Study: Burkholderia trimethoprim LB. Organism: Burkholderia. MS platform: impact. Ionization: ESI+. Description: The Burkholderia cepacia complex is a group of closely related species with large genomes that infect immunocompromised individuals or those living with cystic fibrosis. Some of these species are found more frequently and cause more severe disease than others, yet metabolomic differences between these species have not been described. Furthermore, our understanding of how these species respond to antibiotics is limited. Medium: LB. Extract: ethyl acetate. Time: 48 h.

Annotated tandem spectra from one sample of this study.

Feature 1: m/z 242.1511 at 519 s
158.0601 (49, C10H8NO+ (loss of C6H12)), 159.0676 (712, C10H9NO+•), 160.0720 (95), 172.0753 (131, C11H10NO+ (loss of C5H10)), 173.0824 (76, C11H11NO+•), 184.0754 (167, C12H10NO+ (loss of C4H10)), 185.0821 (77), 186.0907 (45, C12H12NO+ (loss of C4H8)), 198.0910 (116, C13H12NO+ (loss of C3H8)), 199.0981 (47), 242.1535 (999, C16H20NO+ (precursor))
Call: Ion formula C16H20NO+; adduct and structure open. Class: Quinolines and derivatives. (p = 1.00)

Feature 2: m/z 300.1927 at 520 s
127.1112 (22, C8H15O+), 130.0480 (20), 173.0830 (71, C11H11NO+•), 174.0916 (245, C11H12NO+), 175.0943 (31), 181.0138 (29), 186.0912 (368, C12H12NO+), 187.0948 (55), 197.0841 (54, C13H11NO+•), 198.0903 (27, C13H12NO+), 282.1851 (71, C19H24NO+ (loss of H2O)), 300.1957 (999, C19H26NO2+ (precursor))
Call: Ion C19H26NO2+, likely [M+H]+ of C19H25NO2; structure open. Class: Quinolines and derivatives. (p = 0.96).
Chance of each structure for C19H25NO2 [M+H]+: 1-hydroxy-3-methyl-2-[(E)-non-2-enyl]quinolin-4-one, CCCCCCC=CCc1c(C)c(=O)c2ccccc2n1O: 0.16; 1-methyl-2-(8-oxononyl)quinolin-4-one, CC(=O)CCCCCCCc1cc(=O)c2ccccc2n1C: 0.03; CCCCCCC1OC1Cc1[nH]c2ccccc2c(=O)c1C (in silico): 0.03; not listed: 0.78

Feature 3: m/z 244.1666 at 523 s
159.0676 (599, C10H9NO+•), 160.0717 (97), 172.0753 (158, C11H10NO+ from *CCc1cc(=O)c2ccccc2[nH]1), 173.0819 (55), 184.0753 (49), 185.0814 (25), 242.1533 (191), 244.1689 (999, C16H22NO+ (precursor))
Call: HHQ, CCCCCCCc1cc(=O)c2ccccc2[nH]1; C16H21NO, [M+H]+. No standard was run. (p = 0.97).
Chance of each structure for C16H21NO [M+H]+: HHQ, CCCCCCCc1cc(=O)c2ccccc2[nH]1: 0.97; not listed: 0.03

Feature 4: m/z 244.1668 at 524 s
159.0674 (423, C10H9NO+•), 160.0715 (68), 172.0751 (125, C11H10NO+ from *CCc1cc(=O)c2ccccc2[nH]1), 173.0813 (39), 242.1532 (47), 244.1690 (999, C16H22NO+ (precursor))
Call: HHQ, CCCCCCCc1cc(=O)c2ccccc2[nH]1; C16H21NO, [M+H]+. No standard was run. Class: Quinolines and derivatives. (p = 0.99).
Chance of each structure for C16H21NO [M+H]+: HHQ, CCCCCCCc1cc(=O)c2ccccc2[nH]1: 0.99; not listed: 0.01

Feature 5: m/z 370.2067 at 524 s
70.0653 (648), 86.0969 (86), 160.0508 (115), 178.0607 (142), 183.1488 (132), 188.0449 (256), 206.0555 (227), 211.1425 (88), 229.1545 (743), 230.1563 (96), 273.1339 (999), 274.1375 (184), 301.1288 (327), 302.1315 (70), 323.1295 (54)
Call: Not annotated.

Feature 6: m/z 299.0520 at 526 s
123.0080 (35), 145.0278 (42, C9H5O2+), 181.0133 (251, C8H5O5+), 186.0896 (62), 269.0444 (60, C15H9O5+ (loss of CH2O)), 271.0577 (60), 282.0526 (65, C16H10O5+•), 282.1852 (48), 297.0756 (55), 299.0548 (999, C16H11O6+ (precursor))
Call: Ion C16H11O6+, likely [M+H]+ of C16H10O6; structure open. (p = 0.91).
Chance of each structure for C16H10O6 [M+H]+: Irilone, O=c1c(-c2ccc(O)cc2)coc2cc3c(c(O)c12)OCO3: 0.09; O=c1cc(-c2ccccc2O)oc2cc3c(c(O)c12)OCO3 (in silico): 0.09; 8,9-dihydroxy-7-phenyl-[1,3]dioxolo[4,5-g]chromen-6-one, O=c1oc2cc3c(c(O)c2c(O)c1-c1ccccc1)OCO3: 0.08; Irisone B, O=c1c(-c2ccccc2O)coc2cc3c(c(O)c12)OCO3: 0.04; Kanzakiflavone 2, O=c1cc(-c2ccc(O)cc2)oc2cc3c(c(O)c12)OCO3: 0.04; not listed: 0.66

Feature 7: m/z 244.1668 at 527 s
159.0675 (413, C10H9NO+•), 160.0717 (63), 172.0752 (118, C11H10NO+ from *CCc1cc(=O)c2ccccc2[nH]1), 173.0823 (50, C11H11NO+•), 242.1536 (32), 244.1691 (999, C16H22NO+ (precursor))
Call: HHQ, CCCCCCCc1cc(=O)c2ccccc2[nH]1; C16H21NO, [M+H]+. No standard was run. Class: Quinolines and derivatives. (p = 1.00).
Chance of each structure for C16H21NO [M+H]+: HHQ, CCCCCCCc1cc(=O)c2ccccc2[nH]1: 1.00; not listed: 0.00

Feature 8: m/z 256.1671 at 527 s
130.0647 (34, C9H8N+), 144.0802 (136, C10H10N+), 145.0849 (33), 172.0747 (35, C11H10NO+ (loss of C6H12)), 173.0827 (561, C11H11NO+•), 174.0874 (101), 184.0748 (55, C12H10NO+ (loss of C5H12)), 186.0903 (82, C12H12NO+ (loss of C5H10)), 198.0913 (102, C13H12NO+ (loss of C4H10)), 199.0959 (25), 200.1070 (31, C13H14NO+ (loss of C4H8)), 212.1060 (50, C14H14NO+ (loss of C3H8)), 213.1118 (25), 254.1530 (34), 256.1689 (999, C17H22NO+ (precursor))
Call: Ion formula C17H22NO+; adduct and structure open. (p = 1.00)

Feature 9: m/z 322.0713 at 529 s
136.0752 (55), 143.0599 (999, C9H7N2+), 144.0630 (89), 161.0706 (580, C9H9N2O+), 162.0738 (57), 171.0533 (68), 178.0048 (60, C9H5ClNO+), 189.0644 (51), 322.0731 (582, C18H13ClN3O+ (precursor))
Call: Ion C18H13ClN3O+, likely [M+H]+ of C18H12ClN3O; structure open. (p = 0.94)

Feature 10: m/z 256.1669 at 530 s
130.0656 (33, C9H8N+), 144.0806 (161, C10H10N+), 145.0858 (40), 172.0750 (59, C11H10NO+ (loss of C6H12)), 173.0832 (747, C11H11NO+•), 174.0873 (124), 184.0753 (95, C12H10NO+ (loss of C5H12)), 186.0910 (97, C12H12NO+ (loss of C5H10)), 198.0914 (136, C13H12NO+ (loss of C4H10)), 200.1055 (31), 212.1068 (65, C14H14NO+ (loss of C3H8)), 256.1692 (999, C17H22NO+ (precursor))
Call: Ion formula C17H22NO+; adduct and structure open. (p = 1.00)

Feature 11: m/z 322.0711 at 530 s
136.0763 (42), 143.0602 (999, C9H7N2+), 144.0631 (102), 161.0706 (596, C9H9N2O+), 162.0739 (69), 171.0547 (55, C10H7N2O+), 182.0805 (47), 189.0650 (41), 322.0741 (498, C18H13ClN3O+ (precursor))
Call: Ion C18H13ClN3O+, likely [M+H]+ of C18H12ClN3O; structure open. (p = 0.94)

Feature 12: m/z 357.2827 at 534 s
70.0656 (236, C4H8N+), 72.0820 (28), 85.1007 (21, C6H13+), 95.0852 (39, C7H11+), 109.1014 (21, C8H13+), 112.0868 (118, C5H10N3+), 113.0711 (25, C5H9N2O+), 114.1020 (47, C5H12N3+), 115.0866 (116, C5H11N2O+), 116.0705 (283, C5H10NO2+), 117.0740 (21), 130.0969 (64, C5H12N3O+), 158.0919 (262, C6H12N3O2+), 175.1185 (167, C6H15N4O2+), 200.2007 (22, C12H26NO+), 298.2363 (54, C17H32NO3+ (loss of CH5N3)), 340.2566 (20), 357.2854 (999, C18H37N4O3+ (precursor))
Call: Level 2: Arg-C12:0 | C18H36N4O3 | [M+H]+ | CCCCCCCCCCCC(=O)NC(CCCN=C(N)N)C(=O)O Chain, branch and double-bond positions are not determined.

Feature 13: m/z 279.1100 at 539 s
128.0484 (43, C9H6N+), 130.0655 (46, C9H8N+), 143.0363 (258, C9H5NO+•), 158.0599 (988, C10H8NO+), 159.0628 (128), 176.0704 (758, C10H10NO2+), 177.0741 (150), 251.0641 (97), 279.1129 (999, C17H15N2O2+ (precursor))
Call: Ion C17H15N2O2+, likely [M+H]+ of C17H14N2O2; structure open. (p = 0.94)

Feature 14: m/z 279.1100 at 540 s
128.0499 (40, C9H6N+), 130.0281 (75), 130.0637 (40), 143.0362 (373, C9H5NO+•), 144.0408 (45), 158.0598 (999, C10H8NO+), 159.0626 (121), 176.0707 (861, C10H10NO2+), 177.0742 (84), 219.0912 (67, C15H11N2+ (loss of C2H4O2)), 247.0858 (56, C16H11N2O+ (loss of CH4O)), 251.0629 (88), 279.1123 (988, C17H15N2O2+ (precursor))
Call: Ion C17H15N2O2+, likely [M+H]+ of C17H14N2O2; structure open. (p = 0.94)

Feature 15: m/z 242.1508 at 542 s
159.0676 (561, C10H9NO+•), 160.0729 (83), 172.0761 (109, C11H10NO+ (loss of C5H10)), 173.0838 (165, C11H11NO+•), 184.0752 (158, C12H10NO+ (loss of C4H10)), 186.0893 (59), 198.0912 (137, C13H12NO+ (loss of C3H8)), 215.1180 (40), 224.1259 (49), 242.1538 (999, C16H20NO+ (precursor))
Call: Ion formula C16H20NO+; adduct and structure open. Class: Quinolines and derivatives. (p = 1.00)

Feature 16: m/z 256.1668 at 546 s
159.0672 (381, C10H9NO+•), 160.0719 (55), 172.0746 (88, C11H10NO+ (loss of C6H12)), 173.0827 (181, C11H11NO+•), 184.0747 (107, C12H10NO+ (loss of C5H12)), 186.0904 (57, C12H12NO+ (loss of C5H10)), 198.0909 (102, C13H12NO+ (loss of C4H10)), 256.1687 (999, C17H22NO+ (precursor))
Call: Ion formula C17H22NO+; adduct and structure open. (p = 1.00)

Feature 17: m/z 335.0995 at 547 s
162.0545 (999, C9H8NO2+), 163.0577 (80), 174.0542 (126, C10H8NO2+), 335.1023 (379, C19H15N2O4+ (precursor))
Call: Ion C19H15N2O4+, likely [M+H]+ of C19H14N2O4; structure open. (p = 0.98).
Chance of each structure for C19H14N2O4 [M+H]+: O=c1[nH]c2ccccc2c(O)c1Cc1c(O)c2ccccc2[nH]c1=O: 0.37; not listed: 0.63

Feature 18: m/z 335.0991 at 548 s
144.0439 (43, C9H6NO+), 162.0546 (999, C9H8NO2+), 163.0577 (95), 174.0547 (145, C10H8NO2+), 335.1022 (355, C19H15N2O4+ (precursor))
Call: Ion C19H15N2O4+, likely [M+H]+ of C19H14N2O4; structure open. (p = 0.98).
Chance of each structure for C19H14N2O4 [M+H]+: O=c1[nH]c2ccccc2c(O)c1Cc1c(O)c2ccccc2[nH]c1=O: 0.37; not listed: 0.63

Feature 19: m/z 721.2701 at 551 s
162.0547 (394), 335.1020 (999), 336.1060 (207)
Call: No confident match or formula.

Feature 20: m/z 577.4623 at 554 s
83.0858 (85, C6H11+), 95.0858 (53, C7H11+), 97.1015 (104, C7H13+), 109.1014 (61, C8H13+), 111.1165 (63, C8H15+), 113.0964 (42, C7H13O+), 121.1016 (52, C9H13+), 127.1113 (77, C8H15O+), 133.1013 (57, C10H13+), 147.1172 (47, C11H15+), 165.1267 (48, C11H17O+), 217.1945 (135, C16H25+), 235.2049 (207, C16H27O+), 253.2158 (999, C16H29O2+), 254.2183 (151), 271.2267 (457, C16H31O3+), 272.2298 (76), 289.2384 (155)
Call: Ion formula C32H65O8+; adduct and structure open. (p = 1.00)

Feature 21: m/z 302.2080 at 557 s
173.0831 (598, C11H11NO+•), 174.0893 (118), 184.0746 (103), 186.0902 (58, C12H12NO+), 187.0973 (35), 198.0905 (66), 199.1003 (38), 284.2005 (790, C19H26NO+ (loss of H2O)), 285.2026 (157), 302.2109 (999, C19H28NO2+ (precursor))
Call: Ion C19H28NO2+, likely [M+H]+ of C19H27NO2; structure open. Class: Quinolines and derivatives. (p = 1.00).
Chance of each structure for C19H27NO2 [M+H]+: CCCCCCCCCc1c(C)c(O)c2ccccc2[n+]1[O-]: 0.26; Cc1c(CCCCCCCCCO)[nH]c2ccccc2c1=O (in silico): 0.04; not listed: 0.70

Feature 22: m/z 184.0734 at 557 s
103.0546 (15, C8H7+ (loss of C4H3NO)), 115.0547 (28, C9H7+ (loss of C3H3NO)), 117.0571 (13, C8H7N+•), 128.0613 (39, C10H8+•), 129.0692 (77, C10H9+ (loss of C2HNO)), 130.0651 (44, C9H8N+ (loss of C3H2O)), 143.0727 (44, C10H9N+•), 154.0650 (109, C11H8N+ (loss of CH2O)), 155.0704 (39), 156.0804 (75, C11H10N+ (loss of CO)), 158.0598 (12, C10H8NO+ (loss of C2H2)), 158.0955 (14), 166.0633 (30), 167.0740 (45), 182.0593 (18), 184.0751 (999, C12H10NO+ (precursor))
Call: Ion formula C12H10NO+; adduct and structure open. (p = 1.00)

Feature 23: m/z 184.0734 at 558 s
103.0545 (26, C8H7+ (loss of C4H3NO)), 115.0536 (17, C9H7+ (loss of C3H3NO)), 116.0503 (12, C8H6N+ (loss of C4H4O)), 117.0560 (17), 128.0614 (47, C10H8+•), 129.0693 (83, C10H9+ (loss of C2HNO)), 130.0654 (59, C9H8N+ (loss of C3H2O)), 143.0726 (57, C10H9N+•), 154.0652 (130, C11H8N+ (loss of CH2O)), 155.0722 (48, C11H9N+•), 156.0804 (102, C11H10N+ (loss of CO)), 158.0957 (13), 166.0650 (24, C12H8N+ (loss of H2O)), 167.0717 (48, C12H9N+•), 182.0593 (19), 184.0753 (999, C12H10NO+ (precursor))
Call: Ion formula C12H10NO+; adduct and structure open. (p = 1.00)

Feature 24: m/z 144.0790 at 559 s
77.0387 (29, C6H5+ (loss of C4H5N)), 89.0386 (14, C7H5+ (loss of C3H5N)), 91.0542 (29, C7H7+ (loss of C3H3N)), 103.0540 (68, C8H7+ (loss of C2H3N)), 115.0542 (105, C9H7+ (loss of CH3N)), 116.0598 (31), 117.0587 (59), 127.0532 (14, C10H7+ (loss of NH3)), 128.0496 (69, C9H6N+ (loss of CH4)), 142.0645 (33), 144.0806 (999, C10H10N+ (precursor))
Call: Ion formula C10H10N+; adduct and structure open. Class: Indoles and derivatives. (p = 1.00)

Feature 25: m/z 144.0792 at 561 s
77.0384 (32, C6H5+ (loss of C4H5N)), 91.0542 (36, C7H7+ (loss of C3H3N)), 103.0543 (50, C8H7+ (loss of C2H3N)), 115.0539 (89, C9H7+ (loss of CH3N)), 116.0588 (26), 117.0588 (55), 128.0500 (50, C9H6N+ (loss of CH4)), 130.0643 (16, C9H8N+ (loss of CH2)), 142.0644 (33), 144.0801 (999, C10H10N+ (precursor))
Call: Ion formula C10H10N+; adduct and structure open. Class: Indoles and derivatives. (p = 1.00)

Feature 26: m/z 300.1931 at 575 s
102.0548 (83, C4H8NO2+), 107.0850 (71, C8H11+), 135.0803 (69, C9H11O+), 163.0755 (47, C10H11O2+), 173.0831 (430, C11H11NO+•), 174.0903 (278, C11H12NO+), 175.0934 (42), 186.0912 (107, C12H12NO+), 187.0957 (46), 197.0820 (78), 198.0914 (68, C13H12NO+), 202.0855 (122, C12H12NO2+ (loss of C7H14)), 241.1420 (54), 257.1716 (41), 282.1850 (133, C19H24NO+ (loss of H2O)), 283.1898 (47), 298.1797 (74), 300.1949 (999, C19H26NO2+ (precursor))
Call: Ion C19H26NO2+, likely [M+H]+ of C19H25NO2; structure open. Class: Quinolines and derivatives. (p = 0.95).
Chance of each structure for C19H25NO2 [M+H]+: CCCCCCC=CCc1c(C)c(O)c2ccccc2[n+]1[O-]: 0.15; 2-[(E)-1-hydroxynon-2-enyl]-3-methyl-1H-quinolin-4-one, CCCCCCC=CC(O)c1[nH]c2ccccc2c(=O)c1C: 0.06; CCCCCCC1OC1Cc1[nH]c2ccccc2c(=O)c1C (in silico): 0.03; CCCCCCCC(=O)Cc1[nH]c2ccccc2c(=O)c1C (in silico): 0.03; not listed: 0.73

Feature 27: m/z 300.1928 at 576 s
102.0548 (78, C4H8NO2+), 107.0862 (58, C8H11+), 135.0803 (78, C9H11O+), 144.0811 (42, C10H10N+), 173.0830 (370, C11H11NO+•), 174.0892 (236), 181.1212 (49, C11H17O2+), 184.0747 (47, C12H10NO+), 186.0909 (116, C12H12NO+), 197.0827 (91, C13H11NO+•), 198.0897 (70), 202.0853 (142, C12H12NO2+ (loss of C7H14)), 224.1083 (38), 282.1850 (206, C19H24NO+ (loss of H2O)), 298.1807 (49), 300.1954 (999, C19H26NO2+ (precursor))
Call: Ion C19H26NO2+, likely [M+H]+ of C19H25NO2; structure open. Class: Quinolines and derivatives. (p = 0.95).
Chance of each structure for C19H25NO2 [M+H]+: CCCCCCC=CCc1c(C)c(O)c2ccccc2[n+]1[O-]: 0.15; 2-[(E)-1-hydroxynon-2-enyl]-3-methyl-1H-quinolin-4-one, CCCCCCC=CC(O)c1[nH]c2ccccc2c(=O)c1C: 0.06; CCCCCCC1OC1Cc1[nH]c2ccccc2c(=O)c1C (in silico): 0.03; CCCCCCCC(=O)Cc1[nH]c2ccccc2c(=O)c1C (in silico): 0.03; not listed: 0.73

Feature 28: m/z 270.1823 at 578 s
135.0791 (33), 144.0799 (131, C10H10N+), 172.0756 (44, C11H10NO+ (loss of C7H14)), 173.0828 (671, C11H11NO+•), 174.0885 (127), 181.1207 (32), 186.0912 (80, C12H12NO+ (loss of C6H12)), 212.1084 (37), 270.1849 (999, C18H24NO+ (precursor))
Call: Ion C18H24NO+, likely [M+H]+ of C18H23NO; structure open. Class: Quinolines and derivatives. (p = 0.97).
Chance of each structure for C18H23NO [M+H]+: 3-methyl-2-[(E)-oct-2-enyl]-1H-quinolin-4-one, CCCCCC=CCc1[nH]c2ccccc2c(=O)c1C: 0.30; 2-methyl-3-[(E)-oct-1-enyl]-1H-quinolin-4-one, CCCCCCC=Cc1c(C)[nH]c2ccccc2c1=O: 0.09; 2-(2-methylbutan-2-yl)-2,3,4,10-tetrahydro-1H-acridin-9-one, CCC(C)(C)C1CCc2[nH]c3ccccc3c(=O)c2C1: 0.03; not listed: 0.58

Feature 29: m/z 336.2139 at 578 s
91.0538 (56, C7H7+ benzyl/tropylium), 119.0491 (98, C8H7O+), 123.0441 (141, C7H7O2+), 136.0754 (864, C8H10NO+ tyrosine immonium), 137.0791 (68), 147.0441 (54, C9H7O2+), 165.0542 (303, C9H9O3+ from *C(Cc1ccc(O)cc1)C(=O)O), 182.0812 (999, C9H12NO3+ from *NC(Cc1ccc(O)cc1)C(=O)O), 183.0840 (103), 336.2181 (82, C19H30NO4+ (precursor))
Call: C10:0 N-Acyl Tyrosine, C19H29NO4, [M+H]+, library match (level 2). SMILES CCCCCCCCCC(=O)NC(Cc1ccc(O)cc1)C(=O)O Regioisomers cannot be ruled out by MS2. Belongs to Organic acids and derivatives / Carboxylic acids and derivatives.
